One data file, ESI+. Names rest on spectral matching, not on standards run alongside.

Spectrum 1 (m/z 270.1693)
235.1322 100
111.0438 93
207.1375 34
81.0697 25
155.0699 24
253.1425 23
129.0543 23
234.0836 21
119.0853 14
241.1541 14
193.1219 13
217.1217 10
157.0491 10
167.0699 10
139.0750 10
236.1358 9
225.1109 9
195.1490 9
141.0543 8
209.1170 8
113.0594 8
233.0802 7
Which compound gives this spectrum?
The ion is C14H24NO4+. Retention time: 245 s.
Assigned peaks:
  81.0697 = C6H9+
  111.0438 = C6H7O2+
  113.0594 = C6H9O2+
  119.0853 = C9H11+
  129.0543 = C6H9O3+
  139.0750 = C8H11O2+
  141.0543 = C7H9O3+
  155.0699 = C8H11O3+
  157.0491 = C7H9O4+
  167.0699 = C9H11O3+
  193.1219 = C12H17O2+
  207.1375 = C13H19O2+
  209.1170 = C12H17O3+
  217.1217 = C14H17O2+
  225.1109 = C12H17O4+
  235.1322 = C14H19O3+
  253.1425 = C14H21O4+

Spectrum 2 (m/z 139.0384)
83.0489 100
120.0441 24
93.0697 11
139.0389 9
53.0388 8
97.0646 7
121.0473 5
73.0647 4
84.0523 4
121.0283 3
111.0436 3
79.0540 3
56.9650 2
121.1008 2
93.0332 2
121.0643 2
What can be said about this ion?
The ion is C7H7O3+. Retention time: 246 s.
Assigned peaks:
  53.0388 = C4H5+
  83.0489 = C5H7O+
  139.0389 = C7H7O3+ (precursor)

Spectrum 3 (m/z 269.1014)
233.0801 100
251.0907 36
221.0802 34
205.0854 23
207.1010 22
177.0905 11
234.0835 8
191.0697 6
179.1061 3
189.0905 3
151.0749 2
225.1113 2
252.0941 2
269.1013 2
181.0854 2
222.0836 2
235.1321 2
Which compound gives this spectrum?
C13H17O6+; most likely C13H16O6 as [M+H]+. No structure assigned. Retention time: 247 s.
Assigned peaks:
  177.0905 = C11H13O2+
  191.0697 = C11H11O3+
  205.0854 = C12H13O3+
  207.1010 = C12H15O3+
  221.0802 = C12H13O4+
  233.0801 = C13H13O4+
  251.0907 = C13H15O5+
  269.1013 = C13H17O6+ (precursor)

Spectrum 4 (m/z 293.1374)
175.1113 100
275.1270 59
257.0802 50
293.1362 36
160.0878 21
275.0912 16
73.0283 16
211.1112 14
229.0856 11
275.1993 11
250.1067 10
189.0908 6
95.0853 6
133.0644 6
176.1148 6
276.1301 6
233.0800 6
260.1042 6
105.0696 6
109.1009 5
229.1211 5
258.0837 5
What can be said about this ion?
The ion is C16H21O5+. Retention time: 248 s.
Assigned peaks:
  73.0283 = C3H5O2+
  95.0853 = C7H11+
  105.0696 = C8H9+
  109.1009 = C8H13+
  133.0644 = C9H9O+
  160.0878 = C11H12O+•
  175.1113 = C12H15O+
  189.0908 = C12H13O2+
  211.1112 = C15H15O+
  229.0856 = C14H13O3+
  229.1211 = C15H17O2+
  233.0800 = C13H13O4+
  275.1270 = C16H19O4+
  293.1362 = C16H21O5+ (precursor)

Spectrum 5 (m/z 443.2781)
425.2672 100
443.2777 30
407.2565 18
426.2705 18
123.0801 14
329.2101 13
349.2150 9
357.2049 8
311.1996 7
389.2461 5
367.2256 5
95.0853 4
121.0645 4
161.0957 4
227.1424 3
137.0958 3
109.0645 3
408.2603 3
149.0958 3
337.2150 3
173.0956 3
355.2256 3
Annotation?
The ion is C27H39O5+. Retention time: 249 s.
Assigned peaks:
  95.0853 = C7H11+
  123.0801 = C8H11O+
  311.1996 = C21H27O2+
  329.2101 = C21H29O3+
  349.2150 = C24H29O2+
  357.2049 = C22H29O4+
  367.2256 = C24H31O3+
  389.2461 = C27H33O2+
  407.2565 = C27H35O3+
  425.2672 = C27H37O4+
  443.2777 = C27H39O5+ (precursor)

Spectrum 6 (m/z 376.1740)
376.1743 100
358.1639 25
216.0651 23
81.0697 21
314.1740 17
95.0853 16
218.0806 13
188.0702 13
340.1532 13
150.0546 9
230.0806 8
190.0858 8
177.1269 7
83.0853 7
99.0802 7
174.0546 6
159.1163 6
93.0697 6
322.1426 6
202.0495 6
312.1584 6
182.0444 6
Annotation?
C20H26NO6+; most likely C20H25NO6 as [M+H]+. No structure assigned. Retention time: 249 s.
Assigned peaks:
  81.0697 = C6H9+
  83.0853 = C6H11+
  93.0697 = C7H9+
  95.0853 = C7H11+
  99.0802 = C6H11O+
  150.0546 = C8H8NO2+
  159.1163 = C12H15+
  174.0546 = C10H8NO2+
  177.1269 = C12H17O+
  182.0444 = C8H8NO4+
  188.0702 = C11H10NO2+
  190.0858 = C11H12NO2+
  202.0495 = C11H8NO3+
  216.0651 = C12H10NO3+
  218.0806 = C12H12NO3+
  230.0806 = C13H12NO3+
  312.1584 = C19H22NO3+
  314.1740 = C19H24NO3+
  322.1426 = C20H20NO3+
  340.1532 = C20H22NO4+
  358.1639 = C20H24NO5+
  376.1743 = C20H26NO6+ (precursor)

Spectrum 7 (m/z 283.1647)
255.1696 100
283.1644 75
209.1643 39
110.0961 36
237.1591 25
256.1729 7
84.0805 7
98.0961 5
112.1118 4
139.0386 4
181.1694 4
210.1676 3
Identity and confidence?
The ion is C14H23N2O4+. Likely class: Carboxylic acids and derivatives. Retention time: 249 s.
Assigned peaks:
  84.0805 = C5H10N+
  98.0961 = C6H12N+
  110.0961 = C7H12N+
  112.1118 = C7H14N+
  139.0386 = C7H7O3+
  209.1643 = C12H21N2O+
  237.1591 = C13H21N2O2+
  255.1696 = C13H23N2O3+
  283.1644 = C14H23N2O4+ (precursor)

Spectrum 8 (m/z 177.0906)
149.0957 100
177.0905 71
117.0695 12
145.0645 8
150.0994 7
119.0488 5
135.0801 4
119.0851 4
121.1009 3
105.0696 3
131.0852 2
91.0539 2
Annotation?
The ion is C11H13O2+. Retention time: 250 s.
Assigned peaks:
  117.0695 = C9H9+
  119.0488 = C8H7O+
  135.0801 = C9H11O+
  145.0645 = C10H9O+
  149.0957 = C10H13O+
  177.0905 = C11H13O2+ (precursor)

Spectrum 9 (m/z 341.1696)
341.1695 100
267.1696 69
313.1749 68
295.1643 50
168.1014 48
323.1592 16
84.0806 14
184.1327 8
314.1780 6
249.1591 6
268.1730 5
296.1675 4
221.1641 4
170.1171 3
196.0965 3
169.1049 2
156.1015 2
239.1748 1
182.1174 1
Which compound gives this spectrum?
C16H25N2O6+; most likely C16H24N2O6 as [M+H]+. No structure assigned. Retention time: 251 s.
Assigned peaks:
  84.0806 = C5H10N+
  168.1014 = C9H14NO2+
  170.1171 = C9H16NO2+
  184.1327 = C10H18NO2+
  221.1641 = C13H21N2O+
  249.1591 = C14H21N2O2+
  267.1696 = C14H23N2O3+
  295.1643 = C15H23N2O4+
  313.1749 = C15H25N2O5+
  323.1592 = C16H23N2O5+
  341.1695 = C16H25N2O6+ (precursor)

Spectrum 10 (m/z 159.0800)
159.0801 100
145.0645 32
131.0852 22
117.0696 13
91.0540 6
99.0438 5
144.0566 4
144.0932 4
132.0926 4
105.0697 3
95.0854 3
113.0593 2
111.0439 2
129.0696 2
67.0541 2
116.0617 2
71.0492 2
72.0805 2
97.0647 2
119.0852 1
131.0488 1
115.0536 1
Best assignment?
The ion is C11H11O+. Retention time: 251 s.
Assigned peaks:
  67.0541 = C5H7+
  71.0492 = C4H7O+
  91.0540 = C7H7+
  105.0697 = C8H9+
  117.0696 = C9H9+
  129.0696 = C10H9+
  131.0488 = C9H7O+
  131.0852 = C10H11+
  144.0566 = C10H8O+•
  145.0645 = C10H9O+
  159.0801 = C11H11O+ (precursor)

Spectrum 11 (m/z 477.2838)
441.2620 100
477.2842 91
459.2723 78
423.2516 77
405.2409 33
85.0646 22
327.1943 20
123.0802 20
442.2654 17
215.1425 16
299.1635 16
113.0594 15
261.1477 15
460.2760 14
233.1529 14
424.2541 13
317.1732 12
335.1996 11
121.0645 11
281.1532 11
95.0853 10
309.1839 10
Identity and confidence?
The ion is C27H41O7+. Retention time: 252 s.
Assigned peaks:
  85.0646 = C5H9O+
  95.0853 = C7H11+
  113.0594 = C6H9O2+
  121.0645 = C8H9O+
  123.0802 = C8H11O+
  215.1425 = C15H19O+
  233.1529 = C15H21O2+
  261.1477 = C16H21O3+
  299.1635 = C19H23O3+
  317.1732 = C19H25O4+
  327.1943 = C21H27O3+
  405.2409 = C27H33O3+
  423.2516 = C27H35O4+
  441.2620 = C27H37O5+
  459.2723 = C27H39O6+
  477.2842 = C27H41O7+ (precursor)

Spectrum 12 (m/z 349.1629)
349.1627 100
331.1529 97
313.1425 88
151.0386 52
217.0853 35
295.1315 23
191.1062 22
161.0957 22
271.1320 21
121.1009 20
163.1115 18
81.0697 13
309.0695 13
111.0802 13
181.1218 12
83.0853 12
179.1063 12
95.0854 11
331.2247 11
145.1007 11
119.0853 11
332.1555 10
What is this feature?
C19H25O6+; most likely C19H24O6 as [M+H]+. No structure assigned. Retention time: 254 s.
Assigned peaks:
  81.0697 = C6H9+
  83.0853 = C6H11+
  95.0854 = C7H11+
  111.0802 = C7H11O+
  119.0853 = C9H11+
  145.1007 = C11H13+
  151.0386 = C8H7O3+
  161.0957 = C11H13O+
  163.1115 = C11H15O+
  179.1063 = C11H15O2+
  181.1218 = C11H17O2+
  191.1062 = C12H15O2+
  217.0853 = C13H13O3+
  271.1320 = C17H19O3+
  295.1315 = C19H19O3+
  313.1425 = C19H21O4+
  331.1529 = C19H23O5+
  349.1627 = C19H25O6+ (precursor)

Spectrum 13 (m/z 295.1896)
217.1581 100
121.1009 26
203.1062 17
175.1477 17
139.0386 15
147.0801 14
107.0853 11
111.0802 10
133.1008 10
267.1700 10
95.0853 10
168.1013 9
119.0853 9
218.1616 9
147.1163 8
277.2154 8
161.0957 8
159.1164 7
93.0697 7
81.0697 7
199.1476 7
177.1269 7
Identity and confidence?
C17H27O4+; most likely C17H26O4 as [M+H]+. No structure assigned. Likely class: Prenol lipids. Retention time: 255 s.
Assigned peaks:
  81.0697 = C6H9+
  93.0697 = C7H9+
  95.0853 = C7H11+
  107.0853 = C8H11+
  111.0802 = C7H11O+
  119.0853 = C9H11+
  133.1008 = C10H13+
  139.0386 = C7H7O3+
  147.0801 = C10H11O+
  147.1163 = C11H15+
  159.1164 = C12H15+
  161.0957 = C11H13O+
  175.1477 = C13H19+
  177.1269 = C12H17O+
  199.1476 = C15H19+
  217.1581 = C15H21O+

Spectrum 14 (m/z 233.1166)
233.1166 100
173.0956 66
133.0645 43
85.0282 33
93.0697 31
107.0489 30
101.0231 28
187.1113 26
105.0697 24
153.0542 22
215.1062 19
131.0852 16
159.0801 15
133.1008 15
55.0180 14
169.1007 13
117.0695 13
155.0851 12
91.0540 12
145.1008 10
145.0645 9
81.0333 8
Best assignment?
The ion is C14H17O3+. Retention time: 256 s.
Assigned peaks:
  55.0180 = C3H3O+
  81.0333 = C5H5O+
  85.0282 = C4H5O2+
  91.0540 = C7H7+
  93.0697 = C7H9+
  101.0231 = C4H5O3+
  105.0697 = C8H9+
  107.0489 = C7H7O+
  117.0695 = C9H9+
  131.0852 = C10H11+
  133.0645 = C9H9O+
  133.1008 = C10H13+
  145.0645 = C10H9O+
  145.1008 = C11H13+
  153.0542 = C8H9O3+
  155.0851 = C12H11+
  159.0801 = C11H11O+
  169.1007 = C13H13+
  173.0956 = C12H13O+
  187.1113 = C13H15O+
  215.1062 = C14H15O2+
  233.1166 = C14H17O3+ (precursor)

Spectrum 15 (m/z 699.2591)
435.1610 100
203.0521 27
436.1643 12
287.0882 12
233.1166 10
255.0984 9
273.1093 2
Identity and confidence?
No annotation. Retention time: 257 s.

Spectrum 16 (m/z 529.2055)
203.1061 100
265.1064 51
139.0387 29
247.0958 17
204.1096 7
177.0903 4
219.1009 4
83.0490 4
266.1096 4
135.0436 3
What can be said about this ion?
The ion is C28H33O10+. Retention time: 257 s.
Assigned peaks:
  139.0387 = C7H7O3+
  203.1061 = C13H15O2+
  247.0958 = C14H15O4+
  265.1064 = C14H17O5+

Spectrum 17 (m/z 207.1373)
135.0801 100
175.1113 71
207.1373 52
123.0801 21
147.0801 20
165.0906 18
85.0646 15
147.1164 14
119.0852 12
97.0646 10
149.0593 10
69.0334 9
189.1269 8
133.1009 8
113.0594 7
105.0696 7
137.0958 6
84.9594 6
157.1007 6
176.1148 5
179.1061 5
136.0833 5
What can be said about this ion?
The ion is C13H19O2+. Retention time: 258 s.
Assigned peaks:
  69.0334 = C4H5O+
  85.0646 = C5H9O+
  97.0646 = C6H9O+
  105.0696 = C8H9+
  113.0594 = C6H9O2+
  119.0852 = C9H11+
  123.0801 = C8H11O+
  133.1009 = C10H13+
  135.0801 = C9H11O+
  137.0958 = C9H13O+
  147.0801 = C10H11O+
  147.1164 = C11H15+
  149.0593 = C9H9O2+
  157.1007 = C12H13+
  165.0906 = C10H13O2+
  175.1113 = C12H15O+
  179.1061 = C11H15O2+
  189.1269 = C13H17O+
  207.1373 = C13H19O2+ (precursor)

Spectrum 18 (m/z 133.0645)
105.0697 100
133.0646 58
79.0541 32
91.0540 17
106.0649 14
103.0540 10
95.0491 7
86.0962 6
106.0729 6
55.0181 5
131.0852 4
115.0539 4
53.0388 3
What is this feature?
The ion is C9H9O+. May be an in-source fragment of scan 14. Retention time: 259 s.
Assigned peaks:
  55.0181 = C3H3O+
  79.0541 = C6H7+
  91.0540 = C7H7+
  95.0491 = C6H7O+
  103.0540 = C8H7+
  105.0697 = C8H9+
  133.0646 = C9H9O+ (precursor)

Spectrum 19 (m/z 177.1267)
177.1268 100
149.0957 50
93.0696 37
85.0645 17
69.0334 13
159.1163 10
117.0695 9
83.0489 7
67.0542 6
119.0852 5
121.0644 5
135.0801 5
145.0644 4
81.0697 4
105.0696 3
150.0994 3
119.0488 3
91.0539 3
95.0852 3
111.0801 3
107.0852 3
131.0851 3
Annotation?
The ion is C12H17O+. Retention time: 259 s.
Assigned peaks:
  67.0542 = C5H7+
  69.0334 = C4H5O+
  81.0697 = C6H9+
  83.0489 = C5H7O+
  85.0645 = C5H9O+
  91.0539 = C7H7+
  93.0696 = C7H9+
  95.0852 = C7H11+
  105.0696 = C8H9+
  107.0852 = C8H11+
  111.0801 = C7H11O+
  117.0695 = C9H9+
  119.0488 = C8H7O+
  119.0852 = C9H11+
  121.0644 = C8H9O+
  131.0851 = C10H11+
  135.0801 = C9H11O+
  149.0957 = C10H13O+
  159.1163 = C12H15+
  177.1268 = C12H17O+ (precursor)

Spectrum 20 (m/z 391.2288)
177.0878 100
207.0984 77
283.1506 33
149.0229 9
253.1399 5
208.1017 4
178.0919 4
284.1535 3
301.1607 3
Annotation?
Putatively Hexa(methoxymethyl)melamine (C15H30N6O6, [M+H]+): COCN(COC)c1nc(N(COC)COC)nc(N(COC)COC)n1. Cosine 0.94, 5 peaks. Retention time: 262 s.
Assigned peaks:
  177.0878 = C7H9N6+
  207.0984 = C8H11N6O+
  301.1607 = C11H21N6O4+

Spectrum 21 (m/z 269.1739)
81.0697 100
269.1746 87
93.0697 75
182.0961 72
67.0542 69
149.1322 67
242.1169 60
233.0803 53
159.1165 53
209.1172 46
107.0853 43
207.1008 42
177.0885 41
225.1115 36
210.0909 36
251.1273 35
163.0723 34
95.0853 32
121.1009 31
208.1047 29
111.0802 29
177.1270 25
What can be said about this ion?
The ion is C15H25O4+. Retention time: 263 s.
Assigned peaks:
  67.0542 = C5H7+
  81.0697 = C6H9+
  93.0697 = C7H9+
  95.0853 = C7H11+
  107.0853 = C8H11+
  111.0802 = C7H11O+
  149.1322 = C11H17+
  159.1165 = C12H15+
  177.1270 = C12H17O+
  207.1008 = C12H15O3+
  209.1172 = C12H17O3+
  225.1115 = C12H17O4+
  269.1746 = C15H25O4+ (precursor)

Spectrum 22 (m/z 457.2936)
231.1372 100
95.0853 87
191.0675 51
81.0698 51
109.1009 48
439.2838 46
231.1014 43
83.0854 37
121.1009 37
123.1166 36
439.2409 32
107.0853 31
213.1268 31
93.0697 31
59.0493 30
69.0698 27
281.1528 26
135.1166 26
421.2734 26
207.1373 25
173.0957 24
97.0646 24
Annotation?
The ion is C28H41O5+. Retention time: 264 s.
Assigned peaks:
  59.0493 = C3H7O+
  69.0698 = C5H9+
  81.0698 = C6H9+
  83.0854 = C6H11+
  93.0697 = C7H9+
  95.0853 = C7H11+
  97.0646 = C6H9O+
  107.0853 = C8H11+
  109.1009 = C8H13+
  123.1166 = C9H15+
  135.1166 = C10H15+
  173.0957 = C12H13O+
  207.1373 = C13H19O2+
  213.1268 = C15H17O+
  231.1014 = C14H15O3+
  231.1372 = C15H19O2+
  281.1528 = C19H21O2+
  421.2734 = C28H37O3+
  439.2838 = C28H39O4+

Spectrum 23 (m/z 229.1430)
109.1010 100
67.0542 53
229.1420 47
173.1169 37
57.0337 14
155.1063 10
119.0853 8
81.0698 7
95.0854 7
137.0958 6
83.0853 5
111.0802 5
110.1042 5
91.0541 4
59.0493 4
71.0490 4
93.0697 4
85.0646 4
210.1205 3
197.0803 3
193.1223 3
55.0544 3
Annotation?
C12H21O4+; most likely C12H20O4 as [M+H]+. No structure assigned. Retention time: 265 s.
Assigned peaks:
  57.0337 = C3H5O+
  59.0493 = C3H7O+
  67.0542 = C5H7+
  71.0490 = C4H7O+
  81.0698 = C6H9+
  83.0853 = C6H11+
  91.0541 = C7H7+
  95.0854 = C7H11+
  109.1010 = C8H13+
  111.0802 = C7H11O+
  119.0853 = C9H11+
  137.0958 = C9H13O+
  155.1063 = C9H15O2+
  173.1169 = C9H17O3+
  229.1420 = C12H21O4+ (precursor)

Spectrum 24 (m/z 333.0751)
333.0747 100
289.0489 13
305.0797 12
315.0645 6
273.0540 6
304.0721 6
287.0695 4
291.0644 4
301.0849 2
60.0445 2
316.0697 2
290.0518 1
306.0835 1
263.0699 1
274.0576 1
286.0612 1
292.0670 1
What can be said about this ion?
The ion is C20H13O5+. Retention time: 265 s.
Assigned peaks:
  263.0699 = C17H11O3+
  287.0695 = C19H11O3+
  291.0644 = C18H11O4+
  304.0721 = C19H12O4+•
  305.0797 = C19H13O4+
  315.0645 = C20H11O4+
  333.0747 = C20H13O5+ (precursor)

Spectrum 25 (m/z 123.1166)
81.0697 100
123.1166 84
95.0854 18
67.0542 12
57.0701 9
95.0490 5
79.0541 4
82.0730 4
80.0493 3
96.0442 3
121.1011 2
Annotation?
The ion is C9H15+. Retention time: 267 s.
Assigned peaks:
  57.0701 = C4H9+
  67.0542 = C5H7+
  79.0541 = C6H7+
  81.0697 = C6H9+
  95.0854 = C7H11+
  123.1166 = C9H15+ (precursor)

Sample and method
Sample origin: Alternaria
Mass spectrometer: Q Exactive
Material: fungal culture extract
Method: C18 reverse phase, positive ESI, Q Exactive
Extract: ethyl acetate
Time: 3 weeks
Project: Chemical and Genetic Fungal Diversity
Accession: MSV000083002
